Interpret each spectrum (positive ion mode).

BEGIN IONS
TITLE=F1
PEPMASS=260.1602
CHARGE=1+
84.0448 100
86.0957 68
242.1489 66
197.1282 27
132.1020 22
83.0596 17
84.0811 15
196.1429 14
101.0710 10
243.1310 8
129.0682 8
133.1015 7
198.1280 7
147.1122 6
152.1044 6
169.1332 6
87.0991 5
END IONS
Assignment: Ion C11H22N3O4+, likely [M+H]+ of C11H21N3O4; structure open. (p = 0.97). RT 0.6 min.
Ranked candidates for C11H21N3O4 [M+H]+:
- Gln-Ile, CCC(C)C(NC(=O)C(N)CCC(N)=O)C(=O)O (0.10)
- Gln-Leu, CC(C)CC(NC(=O)C(N)CCC(N)=O)C(=O)O (0.06)
- other (0.84)
Annotated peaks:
- 83.0596 C4H7N2+ loss of C7H15NO4
- 84.0448 C4H6NO+ loss of C7H16N2O3
- 84.0811 C5H10N+ loss of C6H12N2O4
- 86.0957 C5H12N+ loss of C6H10N2O4
- 101.0710 C4H9N2O+ loss of C7H13NO3
- 132.1020 C6H14NO2+ loss of C5H8N2O2
- 133.1015 C10H13+ loss of CH9N3O4
- 147.1122 C6H15N2O2+ loss of C5H7NO2
- 169.1332 C9H17N2O+ loss of C2H5NO3
- 197.1282 C10H17N2O2+ loss of CH5NO2
- 242.1489 C11H20N3O3+ loss of H2O

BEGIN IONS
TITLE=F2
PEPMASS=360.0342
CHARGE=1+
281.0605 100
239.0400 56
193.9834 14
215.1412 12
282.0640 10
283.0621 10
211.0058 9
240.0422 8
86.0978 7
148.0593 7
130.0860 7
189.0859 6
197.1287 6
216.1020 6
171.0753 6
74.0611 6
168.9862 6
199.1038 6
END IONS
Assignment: Tentative: famotidine (C8H15N7O2S3, [M+Na]+), NC(N)=Nc1nc(CSCCC(N)=NS(N)(=O)=O)cs1, or a close isomer. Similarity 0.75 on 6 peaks. RT 0.7 min.
Annotated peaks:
- 168.9862 C4H6N2NaS2+ loss of C4H9N5O2S
- 239.0400 C7H12N4NaS2+ loss of CH3N3O2S
- 281.0605 C8H14N6NaS2+ loss of HNO2S

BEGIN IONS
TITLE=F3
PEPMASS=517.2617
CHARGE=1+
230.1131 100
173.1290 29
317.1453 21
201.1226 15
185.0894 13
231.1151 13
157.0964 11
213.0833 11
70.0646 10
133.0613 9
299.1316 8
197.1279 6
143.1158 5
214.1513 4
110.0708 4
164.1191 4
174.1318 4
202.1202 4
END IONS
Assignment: Ion C21H37N6O9+, likely [M+H]+ of C21H36N6O9; structure open. (p = 0.97). RT 0.8 min.
Annotated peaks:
- 70.0646 C4H8N+
- 110.0708 C5H8N3+
- 133.0613 C4H9N2O3+
- 157.0964 C7H13N2O2+
- 173.1290 C8H17N2O2+
- 185.0894 C6H11N5O2+•
- 197.1279 C10H17N2O2+
- 201.1226 C9H17N2O3+
- 213.0833 C4H13N4O6+
- 230.1131 C9H16N3O4+
- 317.1453 C12H21N4O6+

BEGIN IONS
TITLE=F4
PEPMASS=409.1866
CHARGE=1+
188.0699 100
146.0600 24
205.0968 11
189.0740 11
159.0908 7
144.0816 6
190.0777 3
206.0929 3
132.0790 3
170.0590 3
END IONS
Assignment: Ion formula C22H25N4O4+; adduct and structure open. Class: Indoles and derivatives. (p = 0.99). RT 0.9 min.
Ranked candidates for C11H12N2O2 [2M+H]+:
- Tryptophan, NC(Cc1c[nH]c2ccccc12)C(=O)O (0.30)
- other (0.70)
Annotated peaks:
- 146.0600 C9H8NO+
- 159.0908 C10H11N2+
- 188.0699 C11H10NO2+
- 205.0968 C11H13N2O2+

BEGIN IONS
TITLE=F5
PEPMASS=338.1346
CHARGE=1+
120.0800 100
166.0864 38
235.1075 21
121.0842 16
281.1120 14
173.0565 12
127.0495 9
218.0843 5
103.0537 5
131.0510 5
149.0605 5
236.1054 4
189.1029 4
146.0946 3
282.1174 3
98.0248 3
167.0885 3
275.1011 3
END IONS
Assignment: Ion C15H20N3O6+, likely [M+H]+ of C15H19N3O6; structure open. (p = 0.98). RT 1.2 min.
Ranked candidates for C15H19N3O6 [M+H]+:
- Gly-Asp-Phe, NCC(=O)NC(CC(=O)O)C(=O)NC(Cc1ccccc1)C(=O)O (0.54)
- other (0.46)
Annotated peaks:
- 103.0537 C8H7+
- 120.0800 C8H10N+
- 127.0495 C5H7N2O2+
- 166.0864 C9H12NO2+ loss of C6H8N2O4
- 235.1075 C12H15N2O3+ loss of C3H5NO3
- 281.1120 C13H17N2O5+ loss of C2H3NO

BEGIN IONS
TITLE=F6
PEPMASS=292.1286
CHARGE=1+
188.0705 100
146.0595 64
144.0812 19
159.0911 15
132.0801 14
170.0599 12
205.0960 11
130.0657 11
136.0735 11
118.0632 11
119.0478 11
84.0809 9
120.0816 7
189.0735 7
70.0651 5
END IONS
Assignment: Ion formula C14H18N3O4+; adduct and structure open. (p = 0.99). RT 1.5 min.
Ranked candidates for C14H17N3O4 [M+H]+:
- NC(CO)C(=O)NC(Cc1c[nH]c2ccccc12)C(=O)O (0.30)
- Trp-Ser, NC(Cc1c[nH]c2ccccc12)C(=O)NC(CO)C(=O)O (0.03)
- other (0.67)
Annotated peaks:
- 70.0651 C4H8N+
- 84.0809 C5H10N+
- 119.0478 C6H5N3+•
- 130.0657 C9H8N+ loss of C5H10N2O4
- 132.0801 C9H10N+ loss of C5H8N2O4
- 144.0812 C10H10N+ loss of C4H8N2O4
- 146.0595 C9H8NO+ loss of C5H10N2O3
- 159.0911 C10H11N2+ loss of C4H7NO4
- 170.0599 C11H8NO+ loss of C3H10N2O3
- 188.0705 C11H10NO2+ loss of C3H8N2O2
- 205.0960 C11H13N2O2+ loss of C3H5NO2

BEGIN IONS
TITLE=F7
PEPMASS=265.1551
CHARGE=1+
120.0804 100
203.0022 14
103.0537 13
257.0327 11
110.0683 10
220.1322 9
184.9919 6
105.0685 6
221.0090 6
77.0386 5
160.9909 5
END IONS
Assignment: Ion C14H21N2O3+, likely [M+H]+ of C14H20N2O3; structure open. Class: Carboxylic acids and derivatives. (p = 0.94). RT 1.7 min.
Ranked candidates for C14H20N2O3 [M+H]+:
- Phenylalanylvaline, CC(C)C(NC(=O)C(N)Cc1ccccc1)C(=O)O (0.17)
- other (0.83)
Annotated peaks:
- 77.0386 C6H5+ loss of C8H16N2O3
- 103.0537 C8H7+ loss of C6H14N2O3
- 120.0804 C8H10N+ loss of C6H11NO3
- 220.1322 C13H18NO2+ loss of CH3NO

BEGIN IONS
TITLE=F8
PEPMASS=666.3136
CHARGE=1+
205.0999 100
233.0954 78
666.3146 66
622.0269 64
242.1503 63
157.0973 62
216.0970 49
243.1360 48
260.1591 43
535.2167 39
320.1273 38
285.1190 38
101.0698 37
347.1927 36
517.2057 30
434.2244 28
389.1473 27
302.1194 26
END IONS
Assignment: Ion C26H48N7O11S+, likely [M+H]+ of C26H47N7O11S; structure open. (p = 0.95). RT 2.7 min.
Annotated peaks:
- 101.0698 C4H9N2O+
- 157.0973 C7H13N2O2+
- 216.0970 C8H14N3O4+
- 243.1360 C14H17N3O+•
- 260.1591 C11H22N3O4+
- 285.1190 C11H17N4O5+
- 347.1927 C14H27N4O6+
- 434.2244 C17H32N5O8+
- 517.2057 C20H33N6O8S+ loss of C6H15NO3
- 666.3146 C26H48N7O11S+ precursor

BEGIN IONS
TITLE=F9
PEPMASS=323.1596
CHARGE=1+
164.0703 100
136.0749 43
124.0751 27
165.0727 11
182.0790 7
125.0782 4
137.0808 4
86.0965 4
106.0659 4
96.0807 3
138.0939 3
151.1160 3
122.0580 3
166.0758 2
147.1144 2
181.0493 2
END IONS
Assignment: Ion formula C16H23N2O5+; adduct and structure open. (p = 0.98). RT 3.2 min.
Annotated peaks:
- 124.0751 C7H10NO+ loss of C9H13NO4
- 136.0749 C8H10NO+ loss of C8H13NO4
- 164.0703 C9H10NO2+ loss of C7H13NO3

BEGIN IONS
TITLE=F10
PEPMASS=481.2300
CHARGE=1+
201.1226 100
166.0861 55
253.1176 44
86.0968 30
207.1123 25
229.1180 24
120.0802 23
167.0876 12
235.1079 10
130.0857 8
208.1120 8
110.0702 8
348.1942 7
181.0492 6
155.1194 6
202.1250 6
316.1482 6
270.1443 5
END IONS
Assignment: Ion C22H33N4O8+, likely [M+H]+ of C22H32N4O8; structure open. Class: Polypeptides. (p = 0.96). RT 3.3 min.
Ranked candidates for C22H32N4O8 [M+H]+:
- CC(C)CC(NC(=O)C(N)CC(=O)O)C(=O)NC(CO)C(=O)NC(Cc1ccccc1)C(=O)O (in silico) (0.08)
- CCC(C)C(NC(=O)C(N)CC(=O)O)C(=O)NC(CO)C(=O)NC(Cc1ccccc1)C(=O)O (in silico) (0.06)
- other (0.86)
Annotated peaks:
- 86.0968 C5H12N+
- 110.0702 C5H8N3+
- 120.0802 C8H10N+
- 130.0857 C6H12NO2+
- 166.0861 C9H12NO2+
- 181.0492 C9H9O4+
- 201.1226 C9H17N2O3+
- 207.1123 C11H15N2O2+
- 208.1120 C15H14N+
- 229.1180 C10H17N2O4+
- 235.1079 C12H15N2O3+
- 253.1176 C12H17N2O4+
- 270.1443 C12H20N3O4+
- 316.1482 C13H22N3O6+ loss of C9H11NO2

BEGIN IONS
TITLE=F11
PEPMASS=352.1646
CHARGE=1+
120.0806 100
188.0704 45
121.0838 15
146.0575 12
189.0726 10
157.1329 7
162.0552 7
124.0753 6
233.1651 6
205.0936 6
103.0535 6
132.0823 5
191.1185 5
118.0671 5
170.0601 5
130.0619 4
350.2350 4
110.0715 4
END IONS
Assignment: [M+H]+ of C20H21N3O3. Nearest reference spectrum H-phe-trp-oh, NC(Cc1ccccc1)C(=O)NC(Cc1c[nH]c2ccccc12)C(=O)O; the fit is partial, so an isomer is as likely. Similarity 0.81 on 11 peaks. RT 3.3 min.
Annotated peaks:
- 103.0535 C8H7+
- 110.0715 C5H8N3+
- 120.0806 C8H10N+
- 162.0552 C9H8NO2+ loss of C11H14N2O
- 188.0704 C11H10NO2+ loss of C9H12N2O

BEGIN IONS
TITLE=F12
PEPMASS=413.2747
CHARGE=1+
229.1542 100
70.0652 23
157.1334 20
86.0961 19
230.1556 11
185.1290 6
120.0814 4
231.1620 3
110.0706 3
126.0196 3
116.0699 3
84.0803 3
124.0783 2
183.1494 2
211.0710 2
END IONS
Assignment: Ion C20H37N4O5+, likely [M+H]+ of C20H36N4O5; structure open. (p = 0.98). RT 3.3 min.
Annotated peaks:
- 70.0652 C4H8N+
- 86.0961 C5H12N+
- 157.1334 C8H17N2O+
- 185.1290 C9H17N2O2+
- 229.1542 C11H21N2O3+ loss of C9H16N2O2

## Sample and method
Species: Acinonyx jubatus
Instrument: maXis
Material: feces
Extract: 50% methanol
Method: C18 UHPLC, maXis Q-TOF, positive mode
Treatment: beef-only diet
Dataset: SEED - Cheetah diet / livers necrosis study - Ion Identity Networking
